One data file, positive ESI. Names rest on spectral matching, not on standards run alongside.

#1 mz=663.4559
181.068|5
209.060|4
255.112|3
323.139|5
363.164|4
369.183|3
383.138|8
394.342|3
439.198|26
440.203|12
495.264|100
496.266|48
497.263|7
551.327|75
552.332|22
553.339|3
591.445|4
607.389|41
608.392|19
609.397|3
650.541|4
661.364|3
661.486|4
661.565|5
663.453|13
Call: C42H63O4P, seen as [M+H]+. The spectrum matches Tris(2,4-di-tert-butylphenyl)phosphate, CC(C)(C)c1ccc(OP(=O)(Oc2ccc(C(C)(C)C)cc2C(C)(C)C)Oc2ccc(C(C)(C)C)cc2C(C)(C)C)c(C(C)(C)C)c1 (MSI level 2). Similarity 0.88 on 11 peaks. tR 7.9 min.
Annotated peaks: m/z 495.264 C30H40O4P+; m/z 551.327 C34H48O4P+; m/z 607.389 C38H56O4P+ loss of C4H8; m/z 663.453 C42H64O4P+ (precursor)

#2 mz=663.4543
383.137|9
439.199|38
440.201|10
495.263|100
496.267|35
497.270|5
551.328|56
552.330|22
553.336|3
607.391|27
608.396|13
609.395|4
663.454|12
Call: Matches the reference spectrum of Tris(2,4-di-tert-butylphenyl)phosphate. Formula C42H63O4P, ion [M+H]+, structure CC(C)(C)c1ccc(OP(=O)(Oc2ccc(C(C)(C)C)cc2C(C)(C)C)Oc2ccc(C(C)(C)C)cc2C(C)(C)C)c(C(C)(C)C)c1. (Organic phosphoric acids and derivatives). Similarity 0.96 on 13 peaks. tR 8.1 min.
Annotated peaks: m/z 551.328 C34H48O4P+; m/z 607.391 C38H56O4P+ loss of C4H8; m/z 663.454 C42H64O4P+ (precursor)

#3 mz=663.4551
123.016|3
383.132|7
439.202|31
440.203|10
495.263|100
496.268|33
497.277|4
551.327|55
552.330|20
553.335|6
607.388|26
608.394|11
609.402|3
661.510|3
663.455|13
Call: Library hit: Tris(2,4-di-tert-butylphenyl)phosphate; C42H63O4P; [M+H]+; CC(C)(C)c1ccc(OP(=O)(Oc2ccc(C(C)(C)C)cc2C(C)(C)C)Oc2ccc(C(C)(C)C)cc2C(C)(C)C)c(C(C)(C)C)c1. Compound class: Organic acids and derivatives > Organic phosphoric acids and derivatives. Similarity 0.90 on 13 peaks. tR 8.0 min.
Annotated peaks: m/z 551.327 C34H48O4P+; m/z 663.455 C42H64O4P+ (precursor)

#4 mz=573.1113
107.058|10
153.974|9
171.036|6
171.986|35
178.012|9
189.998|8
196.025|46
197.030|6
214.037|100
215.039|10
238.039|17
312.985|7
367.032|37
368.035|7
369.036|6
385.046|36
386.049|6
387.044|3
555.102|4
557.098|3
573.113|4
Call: Formula only (level 4): C22H17FN8O10, [M+H]+. tR 0.8 min.
Annotated peaks: m/z 189.998 C5H4NO7+; m/z 238.039 C10H7FN2O4+•; m/z 555.102 C22H16FN8O9+ loss of H2O; m/z 573.113 C22H18FN8O10+ (precursor)

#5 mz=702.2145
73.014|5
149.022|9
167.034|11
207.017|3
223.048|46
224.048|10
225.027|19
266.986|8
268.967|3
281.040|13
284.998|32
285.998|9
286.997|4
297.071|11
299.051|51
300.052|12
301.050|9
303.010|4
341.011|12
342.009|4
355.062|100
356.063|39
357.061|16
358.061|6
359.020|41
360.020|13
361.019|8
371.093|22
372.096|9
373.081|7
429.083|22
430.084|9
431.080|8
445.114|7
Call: Best formula C30H34F3N3O13 as [M+H]+; not identified further. tR 6.3 min.
Annotated peaks: m/z 223.048 C11H6F3N2+; m/z 225.027 C10H4F3N2O+

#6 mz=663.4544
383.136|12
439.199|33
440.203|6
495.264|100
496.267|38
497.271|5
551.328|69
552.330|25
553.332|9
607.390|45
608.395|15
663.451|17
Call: Neutral formula C42H63O4P ([M+H]+); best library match Tris(2,4-di-tert-butylphenyl)phosphate, SMILES CC(C)(C)c1ccc(OP(=O)(Oc2ccc(C(C)(C)C)cc2C(C)(C)C)Oc2ccc(C(C)(C)C)cc2C(C)(C)C)c(C(C)(C)C)c1. (Organic acids and derivatives / Organic phosphoric acids and derivatives). tR 8.0 min.
Annotated peaks: m/z 551.328 C34H48O4P+; m/z 607.390 C38H56O4P+ loss of C4H8; m/z 663.451 C42H64O4P+ (precursor)

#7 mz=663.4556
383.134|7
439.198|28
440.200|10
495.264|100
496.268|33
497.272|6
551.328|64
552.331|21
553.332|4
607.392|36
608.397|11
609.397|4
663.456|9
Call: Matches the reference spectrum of Tris(2,4-di-tert-butylphenyl)phosphate. Formula C42H63O4P, ion [M+H]+, structure CC(C)(C)c1ccc(OP(=O)(Oc2ccc(C(C)(C)C)cc2C(C)(C)C)Oc2ccc(C(C)(C)C)cc2C(C)(C)C)c(C(C)(C)C)c1. Class: Organic phosphoric acids and derivatives. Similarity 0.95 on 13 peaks. tR 8.0 min.
Annotated peaks: m/z 495.264 C30H40O4P+; m/z 551.328 C34H48O4P+; m/z 607.392 C38H56O4P+ loss of C4H8; m/z 663.456 C42H64O4P+ (precursor)

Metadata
Organism or sample type: Lyngbya sp.
MS platform: impact HD
Study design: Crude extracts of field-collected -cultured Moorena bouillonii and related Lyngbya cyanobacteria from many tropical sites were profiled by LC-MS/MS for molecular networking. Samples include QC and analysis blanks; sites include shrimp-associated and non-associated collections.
Run details: setting: Papua New Guinea; shrimp association: shrimp; extract: dichloromethane-methanol (2:1); material: cyanobacterial biomass; latitude and longitude as deposited: 10.41 S, 150.63 E
Dataset: Moorena bouillonii extracts
Accession: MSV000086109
